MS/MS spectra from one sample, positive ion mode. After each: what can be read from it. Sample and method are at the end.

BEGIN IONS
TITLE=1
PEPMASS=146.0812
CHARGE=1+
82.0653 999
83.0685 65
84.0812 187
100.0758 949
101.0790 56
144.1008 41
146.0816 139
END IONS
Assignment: Assigned ions: 100.0758 C5H10NO+, 84.0812 C5H10N+, 82.0653 C5H8N+. Composition C6H12NO3+; not identified further. tR 17 s.

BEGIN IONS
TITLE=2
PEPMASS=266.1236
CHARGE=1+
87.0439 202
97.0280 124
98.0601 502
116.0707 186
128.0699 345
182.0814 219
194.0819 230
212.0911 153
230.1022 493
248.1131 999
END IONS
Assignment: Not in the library, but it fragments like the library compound (CC(NC(C=O)C(O)C(O)C(O)CO)C(O)O) offset by +12.0000 = +C. Ion C10H20NO7+, neutral C10H19NO7. The link is tentative. tR 17 s.

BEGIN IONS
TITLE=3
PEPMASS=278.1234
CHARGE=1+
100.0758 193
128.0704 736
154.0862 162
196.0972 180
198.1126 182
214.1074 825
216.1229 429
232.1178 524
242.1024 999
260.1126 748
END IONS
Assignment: Ion C11H20NO7+, likely [M+H]+ of C11H19NO7; structure open. tR 18 s.
Chance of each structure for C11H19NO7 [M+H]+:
  O=C(CN1CCCC1C(=O)O)C(O)C(O)C(O)CO 25%
  O=C(O)C1CCCN1CC1(O)OCC(O)C(O)C1O 12%
  N-(1-Deoxy-1-fructosyl)proline, O=C(O)C1CCCN1CC1(O)OC(CO)C(O)C1O 7%
  O=C(O)C1CCCN1C1C(O)OC(CO)C(O)C1O 5%
  something else 51%

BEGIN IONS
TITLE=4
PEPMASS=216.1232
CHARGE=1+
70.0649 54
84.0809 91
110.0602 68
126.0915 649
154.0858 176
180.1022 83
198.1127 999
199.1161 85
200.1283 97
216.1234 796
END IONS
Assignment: Composition C10H18NO4+; not identified further. May be an in-source fragment of scan 3. tR 18 s.

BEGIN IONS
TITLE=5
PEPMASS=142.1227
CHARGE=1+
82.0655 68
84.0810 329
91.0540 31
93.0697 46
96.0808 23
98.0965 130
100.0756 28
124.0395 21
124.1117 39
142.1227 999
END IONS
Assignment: Composition C8H16NO+; not identified further. tR 19 s.

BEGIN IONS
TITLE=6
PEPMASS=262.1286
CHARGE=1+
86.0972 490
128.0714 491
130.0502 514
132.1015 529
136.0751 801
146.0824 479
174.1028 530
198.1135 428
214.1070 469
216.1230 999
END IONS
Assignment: Peaks explained: 216.1230 C10H18NO4+, 136.0751 C8H10NO+. Ion C11H20NO6+, likely [M+H]+ of C11H19NO6; structure open. tR 20 s.

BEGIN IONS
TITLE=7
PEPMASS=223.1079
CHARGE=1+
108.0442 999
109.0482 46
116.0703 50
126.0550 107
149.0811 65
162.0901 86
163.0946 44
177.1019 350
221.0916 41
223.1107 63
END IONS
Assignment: Main product ions: 177.1019 C10H13N2O+, 108.0442 C6H6NO+. Ion C11H15N2O3+, likely [M+H]+ of C11H14N2O3; structure open. tR 23 s.

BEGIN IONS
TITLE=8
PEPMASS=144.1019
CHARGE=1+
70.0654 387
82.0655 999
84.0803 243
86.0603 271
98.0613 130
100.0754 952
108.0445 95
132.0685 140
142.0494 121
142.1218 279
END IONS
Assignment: Main product ions: 100.0754 C5H10NO+, 86.0603 C4H8NO+, 84.0803 C5H10N+, 82.0655 C5H8N+, 70.0654 C4H8N+. Composition C7H14NO2+; not identified further. tR 25 s.

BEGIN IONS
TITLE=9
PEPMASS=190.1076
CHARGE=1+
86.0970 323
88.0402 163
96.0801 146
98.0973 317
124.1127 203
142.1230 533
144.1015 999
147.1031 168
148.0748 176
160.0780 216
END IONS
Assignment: Main product ions: 144.1015 C7H14NO2+, 98.0973 C6H12N+, 88.0402 C3H6NO2+, 86.0970 C5H12N+. Composition C8H16NO4+; not identified further. Class: Carboxylic acids and derivatives. tR 25 s.

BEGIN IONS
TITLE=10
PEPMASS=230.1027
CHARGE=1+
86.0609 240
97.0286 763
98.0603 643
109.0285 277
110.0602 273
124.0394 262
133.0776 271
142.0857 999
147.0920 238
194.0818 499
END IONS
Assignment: Composition C10H16NO5+; not identified further. tR 25 s.
Chance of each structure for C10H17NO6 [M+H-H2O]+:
  Linamarin, CC(C)(C#N)OC1OC(CO)C(O)C(O)C1O 28%
  something else 72%

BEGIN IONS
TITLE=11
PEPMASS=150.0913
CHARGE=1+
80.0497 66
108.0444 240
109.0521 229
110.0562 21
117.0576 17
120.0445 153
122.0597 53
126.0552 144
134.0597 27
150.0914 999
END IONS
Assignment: Composition C9H12NO+; not identified further. tR 26 s.

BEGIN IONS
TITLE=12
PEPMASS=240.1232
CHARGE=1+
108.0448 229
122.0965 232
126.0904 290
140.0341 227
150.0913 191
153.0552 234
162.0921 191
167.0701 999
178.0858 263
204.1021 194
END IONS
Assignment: Ion C12H18NO4+, likely [M+H]+ of C12H17NO4; structure open. tR 27 s.

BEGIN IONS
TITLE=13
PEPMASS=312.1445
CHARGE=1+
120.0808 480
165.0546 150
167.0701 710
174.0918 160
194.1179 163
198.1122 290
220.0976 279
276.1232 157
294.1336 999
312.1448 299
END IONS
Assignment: Assigned ions: 294.1336 C15H20NO5+, 198.1122 C10H16NO3+, 167.0701 C9H11O3+, 120.0808 C8H10N+. Ion C15H22NO6+, likely [M+H]+ of C15H21NO6; structure open. tR 27 s.

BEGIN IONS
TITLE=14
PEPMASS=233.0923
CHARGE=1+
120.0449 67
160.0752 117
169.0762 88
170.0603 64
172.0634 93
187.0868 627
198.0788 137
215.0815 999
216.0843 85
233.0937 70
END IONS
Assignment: Fragment formulas: 215.0815 C12H11N2O2+, 187.0868 C11H11N2O+, 170.0603 C11H8NO+, 169.0762 C11H9N2+, 160.0752 C10H10NO+, 120.0449 C7H6NO+. Ion C12H13N2O3+, likely [M+H]+ of C12H12N2O3; structure open. tR 28 s.

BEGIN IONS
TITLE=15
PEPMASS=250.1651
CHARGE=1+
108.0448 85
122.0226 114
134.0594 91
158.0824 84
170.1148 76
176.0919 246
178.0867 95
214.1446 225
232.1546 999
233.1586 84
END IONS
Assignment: Fragments: 232.1546 C11H22NO4+, 214.1446 C11H20NO3+, 176.0919 C7H14NO4+, 134.0594 C8H8NO+, 108.0448 C6H6NO+. Ion C11H24NO5+, likely [M+H]+ of C11H23NO5; structure open. tR 29 s.
Chance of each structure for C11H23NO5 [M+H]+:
  3,4,5,6-tetrahydroxy-2-(pentylamino)hexanal, CCCCCNC(C=O)C(O)C(O)C(O)CO 17%
  CC(C)CCNC(C=O)C(O)C(O)C(O)CO (in silico) 6%
  CC(C)CCNCC1OC(O)(CO)C(O)C1O 4%
  something else 73%

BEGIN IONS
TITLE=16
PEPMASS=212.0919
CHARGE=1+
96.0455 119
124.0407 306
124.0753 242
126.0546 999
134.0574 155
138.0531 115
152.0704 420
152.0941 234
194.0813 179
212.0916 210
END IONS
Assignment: Assigned ions: 194.0813 C10H12NO3+, 152.0704 C8H10NO2+, 126.0546 C6H8NO2+, 124.0753 C7H10NO+. Composition C10H14NO4+; not identified further. tR 33 s.

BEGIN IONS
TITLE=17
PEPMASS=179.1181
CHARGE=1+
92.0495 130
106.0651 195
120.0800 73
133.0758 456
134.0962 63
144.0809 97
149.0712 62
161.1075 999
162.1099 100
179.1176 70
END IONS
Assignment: Composition C10H15N2O+; not identified further. tR 34 s.

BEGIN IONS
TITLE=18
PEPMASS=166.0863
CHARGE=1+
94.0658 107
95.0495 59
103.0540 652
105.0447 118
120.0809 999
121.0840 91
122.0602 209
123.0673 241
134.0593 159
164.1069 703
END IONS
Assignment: Ion C9H12NO2+, likely [M+H]+ of C9H11NO2; structure open. tR 36 s.
Chance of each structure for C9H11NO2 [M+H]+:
  Phenylalanine, NC(Cc1ccccc1)C(=O)O 26%
  2-(3-aminophenyl)propanoic Acid, CC(C(=O)O)c1cccc(N)c1 3%
  something else 71%

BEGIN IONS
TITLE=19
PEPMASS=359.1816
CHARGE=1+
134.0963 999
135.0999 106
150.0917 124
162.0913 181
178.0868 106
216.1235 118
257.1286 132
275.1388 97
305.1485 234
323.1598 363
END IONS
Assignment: Ion C16H27N2O7+, likely [M+H]+ of C16H26N2O7; structure open. tR 40 s.
Chance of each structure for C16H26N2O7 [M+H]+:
  O=Cc1ccc(CO)n1CCCCNCC(=O)C(O)C(O)C(O)CO (in silico) 15%
  something else 85%

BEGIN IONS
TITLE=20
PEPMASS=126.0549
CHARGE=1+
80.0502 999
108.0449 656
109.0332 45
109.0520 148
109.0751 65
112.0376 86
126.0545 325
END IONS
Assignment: Fragments: 108.0449 C6H6NO+, 80.0502 C5H6N+. Ion C6H8NO2+, likely [M+H]+ of C6H7NO2; structure open. tR 42 s.
Chance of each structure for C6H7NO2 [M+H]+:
  4-iminocyclohexa-1,5-diene-1,3-diol, N=C1C=CC(O)=CC1O 12%
  4-Aminocatechol, Nc1ccc(O)c(O)c1 11%
  2-aminobenzene-1,3-diol, Nc1c(O)cccc1O 7%
  3-aminobenzene-1,2-diol, Nc1cccc(O)c1O 5%
  aminohydroquinone, Nc1cc(O)ccc1O 4%
  something else 61%

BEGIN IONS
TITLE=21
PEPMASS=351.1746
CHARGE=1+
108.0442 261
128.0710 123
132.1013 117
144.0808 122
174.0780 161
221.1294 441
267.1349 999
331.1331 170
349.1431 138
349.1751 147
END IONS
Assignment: Ion C14H27N2O8+, likely [M+H]+ of C14H26N2O8; structure open. tR 43 s.
Chance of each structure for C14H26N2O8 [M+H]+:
  CC(C)CC(NC(=O)CNCC(=O)C(O)C(O)C(O)CO)C(=O)O (in silico) 8%
  CCC(C)C(NC(=O)CNCC(=O)C(O)C(O)C(O)CO)C(=O)O (in silico) 6%
  something else 86%

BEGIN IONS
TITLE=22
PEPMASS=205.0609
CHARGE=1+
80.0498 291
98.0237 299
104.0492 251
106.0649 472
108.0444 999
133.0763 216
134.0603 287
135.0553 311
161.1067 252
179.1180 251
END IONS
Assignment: Composition C10H9N2O3+; not identified further. tR 45 s.

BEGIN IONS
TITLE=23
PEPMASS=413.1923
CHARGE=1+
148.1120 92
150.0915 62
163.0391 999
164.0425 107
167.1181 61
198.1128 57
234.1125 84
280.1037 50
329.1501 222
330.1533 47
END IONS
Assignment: Ion C19H29N2O8+, likely [M+H]+ of C19H28N2O8; structure open. tR 46 s.
Chance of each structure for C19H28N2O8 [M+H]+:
  O=C(C=Cc1ccc(O)c(O)c1)NCCCCNCC(=O)C(O)C(O)C(O)CO (in silico) 18%
  something else 82%

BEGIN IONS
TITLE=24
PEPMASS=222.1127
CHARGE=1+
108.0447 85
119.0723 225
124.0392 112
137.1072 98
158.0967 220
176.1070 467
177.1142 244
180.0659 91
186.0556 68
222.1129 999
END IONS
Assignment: Ion C12H16NO3+, likely [M+H]+ of C12H15NO3; structure open. tR 46 s.

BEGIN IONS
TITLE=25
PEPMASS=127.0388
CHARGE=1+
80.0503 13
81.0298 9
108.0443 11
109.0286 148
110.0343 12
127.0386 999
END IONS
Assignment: Composition C6H7O3+; not identified further. tR 49 s.

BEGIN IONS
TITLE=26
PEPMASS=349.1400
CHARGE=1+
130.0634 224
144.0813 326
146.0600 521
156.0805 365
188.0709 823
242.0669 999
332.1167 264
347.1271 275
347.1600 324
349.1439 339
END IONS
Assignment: Composition C17H21N2O6+; not identified further. tR 52 s.
Chance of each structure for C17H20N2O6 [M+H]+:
  CC(=O)OC(C)C(NC(Cc1c[nH]c2ccccc12)C(=O)O)C(=O)O 15%
  something else 85%

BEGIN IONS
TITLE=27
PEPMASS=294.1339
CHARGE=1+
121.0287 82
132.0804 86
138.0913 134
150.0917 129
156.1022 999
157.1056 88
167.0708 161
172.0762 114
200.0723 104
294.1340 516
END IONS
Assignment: Ion C15H20NO5+, likely [M+H]+ of C15H19NO5; structure open. tR 60 s.

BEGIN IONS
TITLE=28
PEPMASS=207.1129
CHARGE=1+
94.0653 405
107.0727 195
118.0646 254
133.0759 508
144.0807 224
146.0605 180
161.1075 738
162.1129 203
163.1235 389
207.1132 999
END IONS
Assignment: Ion C11H15N2O2+, likely [M+H]+ of C11H14N2O2; structure open. tR 62 s.

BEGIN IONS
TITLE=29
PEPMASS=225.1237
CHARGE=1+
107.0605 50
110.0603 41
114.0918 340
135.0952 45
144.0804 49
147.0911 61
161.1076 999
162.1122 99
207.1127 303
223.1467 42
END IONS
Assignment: Fragments: 207.1127 C11H15N2O2+, 161.1076 C10H13N2+, 147.0911 C9H11N2+, 114.0918 C6H12NO+. Ion C11H17N2O3+, likely [M+H]+ of C11H16N2O3; structure open. tR 62 s.

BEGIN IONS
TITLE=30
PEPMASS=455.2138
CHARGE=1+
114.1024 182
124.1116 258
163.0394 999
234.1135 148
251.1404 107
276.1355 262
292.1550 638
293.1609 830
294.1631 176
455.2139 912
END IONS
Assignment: Ion C20H31N4O8+, likely [M+H]+ of C20H30N4O8; structure open. tR 65 s.

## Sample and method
Source given for the study: food metagenome
Mass spectrometer: maXis
Method: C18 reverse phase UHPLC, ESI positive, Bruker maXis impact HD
Food category: food_source_plant
Material: paprika_ground
Extract: ethanol-water (19:1)
Setting: solid material, frozen
Title: GFOP - Food - Beverage - Data set 1
